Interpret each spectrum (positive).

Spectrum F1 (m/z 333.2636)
79.054 -- 8 [C6H7+]
81.070 -- 55 [C6H9+]
83.086 -- 11 [C6H11+]
85.065 -- 6 [C5H9O+]
91.054 -- 4 [C7H7+]
93.070 -- 12 [C7H9+]
95.085 -- 72 [C7H11+]
97.065 -- 6 [C6H9O+]
97.101 -- 7 [C7H13+]
105.070 -- 6 [C8H9+]
107.086 -- 15 [C8H11+]
109.101 -- 58 [C8H13+]
119.085 -- 9 [C9H11+]
121.101 -- 17 [C9H13+]
123.117 -- 29 [C9H15+]
133.101 -- 7 [C10H13+]
135.117 -- 14 [C10H15+]
137.132 -- 13 [C10H17+]
139.111 -- 6 [C9H15O+]
145.101 -- 6 [C11H13+]
147.117 -- 10 [C11H15+]
149.133 -- 10 [C11H17+]
151.148 -- 4 [C11H19+]
159.117 -- 6 [C12H15+]
161.132 -- 11 [C12H17+]
165.127 -- 4 [C11H17O+]
173.132 -- 6 [C13H17+]
209.155 -- 4
243.210 -- 8 [C18H27+ (H10O5 lost)]
261.221 -- 35 [C18H29O+ (H8O4 lost)]
279.232 -- 100 [C18H31O2+ (3 H2O lost)]
297.242 -- 7 [C18H33O3+ (2 H2O lost)]
Call: Ion C18H37O5+, likely [M+H]+ of C18H36O5; structure open. Likely class: Fatty Acyls. RT 3.6 min.

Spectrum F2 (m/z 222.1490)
105.070 -- 100 [C8H9+]
119.049 -- 5 [C8H7O+]
122.096 -- 49 [C8H12N+]
148.076 -- 42 [C9H10NO+ (C4H10O lost)]
178.122 -- 4 [C11H16NO+ (C2H4O lost)]
204.138 -- 63 [C13H18NO+ (H2O lost)]
222.148 -- 16 [C13H20NO2+ precursor]
Call: The ion is C13H20NO2+. Likely class: Fatty Acyls. RT 3.1 min.

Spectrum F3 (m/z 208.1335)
84.960 -- 79
102.970 -- 11
105.070 -- 100 [C8H9+]
121.065 -- 8 [C8H9O+ (C4H9NO lost)]
122.096 -- 46 [C8H12N+ (C4H6O2 lost)]
125.986 -- 16
143.997 -- 24
148.076 -- 80 [C9H10NO+ (C3H8O lost)]
149.060 -- 9 [C9H9O2+ (C3H9N lost)]
190.123 -- 18 [C12H16NO+ (H2O lost)]
208.133 -- 27 [C12H18NO2+ precursor]
Call: The ion is C12H18NO2+. RT 2.8 min.

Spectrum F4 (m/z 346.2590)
79.054 -- 17 [C6H7+]
81.070 -- 60 [C6H9+]
83.086 -- 13 [C6H11+]
91.054 -- 19 [C7H7+]
93.070 -- 27 [C7H9+]
95.085 -- 25 [C7H11+]
97.065 -- 12 [C6H9O+]
97.101 -- 15 [C7H13+]
105.070 -- 22 [C8H9+]
107.085 -- 37 [C8H11+]
109.065 -- 8 [C7H9O+]
109.101 -- 20 [C8H13+]
119.085 -- 20 [C9H11+]
121.101 -- 16 [C9H13+]
125.096 -- 16 [C8H13O+]
131.085 -- 15 [C10H11+]
133.101 -- 35 [C10H13+]
135.117 -- 22 [C10H15+]
137.096 -- 7 [C9H13O+]
145.101 -- 16 [C11H13+]
147.117 -- 18 [C11H15+]
149.096 -- 24 [C10H13O+]
149.132 -- 33 [C11H17+]
159.117 -- 32 [C12H15+]
161.133 -- 8 [C12H17+]
163.112 -- 10 [C11H15O+]
173.117 -- 16 [C9H17O3+]
173.133 -- 9 [C13H17+]
177.127 -- 15 [C12H17O+]
189.113 -- 13 [C9H17O4+]
195.138 -- 66
213.148 -- 19 [C12H21O3+]
229.196 -- 8 [C17H25+]
257.189 -- 14 [C18H25O+ (H11NO4 lost)]
275.201 -- 100 [C18H27O2+ (H9NO3 lost)]
293.211 -- 18 [C18H29O3+ (2 H2O + NH3 lost)]
Call: Ion C18H36NO5+, likely [M+NH4]+ of C18H32O5; structure open. RT 3.5 min.

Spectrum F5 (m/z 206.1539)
85.065 -- 6 [C5H9O+]
105.070 -- 100 [C8H9+]
122.096 -- 68 [C8H12N+ (C5H8O lost)]
206.154 -- 26 [C13H20NO+ precursor]
Call: Ion C13H20NO+, likely [M+H]+ of C13H19NO; structure open. Likely class: Fatty Acyls. RT 3.7 min.
Candidates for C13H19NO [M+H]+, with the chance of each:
19% N-(2-phenylethyl)pentanamide, CCCCC(=O)NCCc1ccccc1
19% 3-methyl-n-(2-phenylethyl)butanamide, CC(C)CC(=O)NCCc1ccccc1
3% 2-Methylbutyric acid 2-phenylethylamide, CCC(C)C(=O)NCCc1ccccc1
59% other

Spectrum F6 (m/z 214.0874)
86.993 -- 11
105.004 -- 18
127.019 -- 81 [C4H8NaOS+ (C4H9NO lost)]
155.014 -- 69 [C5H8NaO2S+ (C3H9N lost)]
156.102 -- 8 [C8H14NO2+ (H3NaS lost)]
173.029 -- 14
173.065 -- 4
180.960 -- 10
190.989 -- 4
191.023 -- 6
191.040 -- 14
199.927 -- 20
208.955 -- 42
214.087 -- 100 [C8H17NNaO2S+ precursor]
Call: The ion is C8H17NNaO2S+. Another ion of the same compound would help confirm this. RT 0.3 min.

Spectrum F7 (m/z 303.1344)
212.108 -- 5 [C14H14NO+ (C2H5NO3 lost)]
214.123 -- 4 [C14H16NO+ (C2H3NO3 lost)]
229.133 -- 19 [C14H17N2O+ (C2H2O3 lost)]
243.113 -- 20 [C14H15N2O2+ (C2H4O2 lost)]
257.129 -- 100 [C15H17N2O2+ (CH2O2 lost)]
271.144 -- 4
285.124 -- 69 [C16H17N2O3+ (H2O lost)]
303.136 -- 15 [C16H19N2O4+ precursor]
Call: The ion is C16H19N2O4+. RT 3.1 min.

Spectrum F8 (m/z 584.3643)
75.044 -- 19 [C3H7O2+]
81.070 -- 8 [C6H9+]
85.028 -- 50 [C4H5O2+]
91.039 -- 46 [C3H7O3+]
93.055 -- 100 [C3H9O3+]
95.085 -- 5 [C7H11+]
97.028 -- 30 [C5H5O2+]
103.039 -- 4 [C4H7O3+]
127.039 -- 33 [C6H7O3+]
135.117 -- 5 [C10H15+]
145.049 -- 61 [C6H9O4+]
149.132 -- 9 [C11H17+]
151.112 -- 7 [C10H15O+]
163.060 -- 79 [C6H11O5+]
177.127 -- 5 [C12H17O+]
195.138 -- 19 [C12H19O2+]
213.149 -- 11 [C12H21O3+]
255.108 -- 31 [C9H19O8+]
277.216 -- 20 [C18H29O2+]
295.227 -- 18 [C18H31O3+]
Call: Ion C27H54NO12+, likely [M+NH4]+ of C27H50O12; structure open. RT 3.3 min.

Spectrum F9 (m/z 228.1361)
81.070 -- 11 [C6H9+]
83.086 -- 7 [C6H11+]
95.085 -- 20 [C7H11+]
97.101 -- 7 [C7H13+]
109.101 -- 11 [C8H13+]
119.086 -- 5 [C9H11+]
123.945 -- 5
133.101 -- 5 [C10H13+ (C3H6NNaO lost)]
146.961 -- 4
163.940 -- 9
163.965 -- 4
175.148 -- 12 [C13H19+ (NNaO lost)]
181.950 -- 5
193.158 -- 5
196.182 -- 5
228.136 -- 100 [C13H19NNaO+ precursor]
Call: Ion C13H19NNaO+, likely [M+Na]+ of C13H19NO; structure open. Another ion of the same compound would help confirm this. RT 3.8 min.

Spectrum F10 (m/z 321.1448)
243.113 -- 24 [C14H15N2O2+ (C2H6O3 lost)]
257.128 -- 19 [C15H17N2O2+ (CH2O2 + H2O lost)]
258.113 -- 31 [C15H16NO3+ (CH5NO2 lost)]
285.123 -- 100 [C16H17N2O3+ (2 H2O lost)]
303.134 -- 18 [C16H19N2O4+ (H2O lost)]
304.118 -- 8 [C16H18NO5+ (NH3 lost)]
Call: Ion C16H21N2O5+, likely [M+H]+ of C16H20N2O5; structure open. RT 2.8 min.

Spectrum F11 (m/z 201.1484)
79.054 -- 12 [C6H7+]
81.070 -- 100 [C6H9+]
83.086 -- 38 [C6H11+]
85.065 -- 6 [C5H9O+]
91.054 -- 9 [C7H7+]
95.086 -- 91 [C7H11+]
97.101 -- 21 [C7H13+]
99.081 -- 4 [C6H11O+]
105.070 -- 14 [C8H9+ (C3H12O3 lost)]
107.086 -- 33 [C8H11+ (C3H10O3 lost)]
111.117 -- 5 [C8H15+ (C3H6O3 lost)]
115.979 -- 4
119.086 -- 9 [C9H11+ (C2H10O3 lost)]
121.101 -- 12 [C9H13+ (C2H8O3 lost)]
131.974 -- 12
137.132 -- 87 [C10H17+ (CH2O2 + H2O lost)]
147.117 -- 53 [C11H15+ (3 H2O lost)]
149.984 -- 5
155.142 -- 10 [C10H19O+ (CH2O2 lost)]
159.969 -- 5
165.128 -- 9 [C11H17O+ (2 H2O lost)]
183.137 -- 7 [C11H19O2+ (H2O lost)]
201.148 -- 78 [C11H21O3+ precursor]
Call: Level 3: related to the [M+H-H2O]+ ion of Brassylic acid, O=C(O)CCCCCCCCCCCC(=O)O, with -C2H2 (-26.0157 Da). That gives C11H21O3+. Treat the relationship as a lead only. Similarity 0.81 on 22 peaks. RT 3.6 min.

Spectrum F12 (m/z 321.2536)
82.065 -- 3 [C5H8N+]
84.081 -- 1 [C5H10N+]
94.065 -- 7 [C6H8N+]
220.170 -- 10 [C14H22NO+]
238.180 -- 13 [C14H24NO2+ (C5H9N lost)]
303.243 -- 1 [C19H31N2O+ (H2O lost)]
304.227 -- 1 [C19H30NO2+ (NH3 lost)]
321.253 -- 100 [C19H33N2O2+ precursor]
Call: Tentative composition C19H33N2O2+. RT 3.8 min.

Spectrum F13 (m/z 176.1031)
80.948 -- 5
84.960 -- 6
88.076 -- 3 [C4H10NO+ (C2H4N2O2 lost)]
117.055 -- 6 [C5H9O3+ (CH5N3 lost)]
120.988 -- 4
130.017 -- 8
130.097 -- 60 [C5H12N3O+ (CH2O2 lost)]
134.081 -- 12 [C5H12NO3+ (CH2N2 lost)]
138.999 -- 3
159.076 -- 5 [C6H11N2O3+ (NH3 lost)]
176.103 -- 100 [C6H14N3O3+ precursor]
Call: Ion C6H14N3O3+, likely [M+H]+ of C6H13N3O3; structure open. RT 0.3 min.
Candidates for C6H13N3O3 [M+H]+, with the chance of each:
44% 5-Guanidino-2-hydroxypentanoic acid, N=C(N)NCCCC(O)C(=O)O
56% other

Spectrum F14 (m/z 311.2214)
79.054 -- 10 [C6H7+]
81.070 -- 33 [C6H9+]
83.086 -- 11 [C6H11+]
91.054 -- 14 [C7H7+]
93.070 -- 24 [C7H9+]
95.086 -- 20 [C7H11+]
105.070 -- 18 [C8H9+]
107.049 -- 5 [C7H7O+]
107.086 -- 28 [C8H11+]
109.101 -- 14 [C8H13+]
116.111 -- 5
119.085 -- 29 [C9H11+]
120.858 -- 5
121.065 -- 5 [C8H9O+]
121.101 -- 14 [C9H13+]
131.085 -- 12 [C10H11+]
133.101 -- 27 [C10H13+]
135.117 -- 11 [C10H15+]
145.101 -- 15 [C11H13+]
147.116 -- 23 [C11H15+]
149.096 -- 19 [C10H13O+]
149.132 -- 7 [C11H17+]
151.111 -- 6 [C10H15O+]
157.102 -- 5 [C12H13+]
159.117 -- 17 [C12H15+]
161.132 -- 6 [C12H17+]
163.111 -- 11 [C11H15O+]
173.131 -- 7
186.787 -- 5
195.138 -- 5 [C12H19O2+]
229.195 -- 9 [C17H25+ (CH6O4 lost)]
239.179 -- 8 [C18H23+ (H8O4 lost)]
257.190 -- 12 [C18H25O+ (3 H2O lost)]
275.200 -- 100 [C18H27O2+ (2 H2O lost)]
293.212 -- 18 [C18H29O3+ (H2O lost)]
Call: The ion is C18H31O4+. Likely class: Fatty Acyls. RT 3.5 min.

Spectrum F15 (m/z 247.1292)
84.044 -- 22 [C4H6NO+]
86.096 -- 100 [C5H12N+]
110.009 -- 8 [CH4NO5+]
118.086 -- 35 [C5H12NO2+]
128.019 -- 25
130.050 -- 10 [C5H8NO3+]
146.030 -- 5
148.060 -- 11 [C5H10NO4+ (C5H9NO lost)]
183.112 -- 9 [C9H15N2O2+ (CH2O2 + H2O lost)]
184.096 -- 12 [C9H14NO3+ (CH5NO2 lost)]
200.923 -- 57
209.955 -- 10
218.934 -- 22
223.939 -- 37
229.118 -- 7 [C10H17N2O4+ (H2O lost)]
230.103 -- 5 [C10H16NO5+ (NH3 lost)]
241.950 -- 6
247.128 -- 15 [C10H19N2O5+ precursor]
Call: Ion C10H19N2O5+, likely [M+H]+ of C10H18N2O5; structure open. Likely class: Carboxylic acids and derivatives. RT 0.4 min.

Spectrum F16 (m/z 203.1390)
82.014 -- 7
86.096 -- 100 [C5H12N+]
100.024 -- 18
118.035 -- 4
132.102 -- 6 [C6H14NO2+ (C3H5NO lost)]
179.981 -- 20
197.991 -- 15
203.139 -- 6 [C9H19N2O3+ precursor]
Call: Ion C9H19N2O3+, likely [M+H]+ of C9H18N2O3; structure open. Likely class: Carboxylic acids and derivatives. RT 0.5 min.
Candidates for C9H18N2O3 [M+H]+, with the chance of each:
8% Ala-Ile, CCC(C)C(NC(=O)C(C)N)C(=O)O
5% Ala-Leu, CC(C)CC(NC(=O)C(C)N)C(=O)O
87% other

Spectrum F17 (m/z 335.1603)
229.134 -- 12 [C14H17N2O+]
243.113 -- 12 [C14H15N2O2+ (C3H8O3 lost)]
257.129 -- 100 [C15H17N2O2+ (C2H6O3 lost)]
259.144 -- 6 [C15H19N2O2+ (C2H4O3 lost)]
285.123 -- 62 [C16H17N2O3+ (CH6O2 lost)]
303.134 -- 55 [C16H19N2O4+ (CH4O lost)]
Call: Ion C17H23N2O5+, likely [M+H]+ of C17H22N2O5; structure open. RT 3.1 min.

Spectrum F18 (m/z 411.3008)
105.070 -- 52 [C8H9+]
122.096 -- 65 [C8H12N+]
206.154 -- 100 [C13H20NO+]
Call: Ion C26H39N2O2+, likely [2M+H]+ of C13H19NO; structure open. Likely class: Fatty Acyls. Another ion of the same compound would help confirm this. RT 3.8 min.

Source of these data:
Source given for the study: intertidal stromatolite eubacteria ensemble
MS platform: Q Exactive
Preparation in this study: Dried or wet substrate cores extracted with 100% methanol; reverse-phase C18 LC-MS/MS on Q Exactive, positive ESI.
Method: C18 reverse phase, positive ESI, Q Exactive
Extract: methanol (100%)
Material: stromatolite substrate core
Setting: Middle of pool
Core depth: bottom
Time: day 2
Project: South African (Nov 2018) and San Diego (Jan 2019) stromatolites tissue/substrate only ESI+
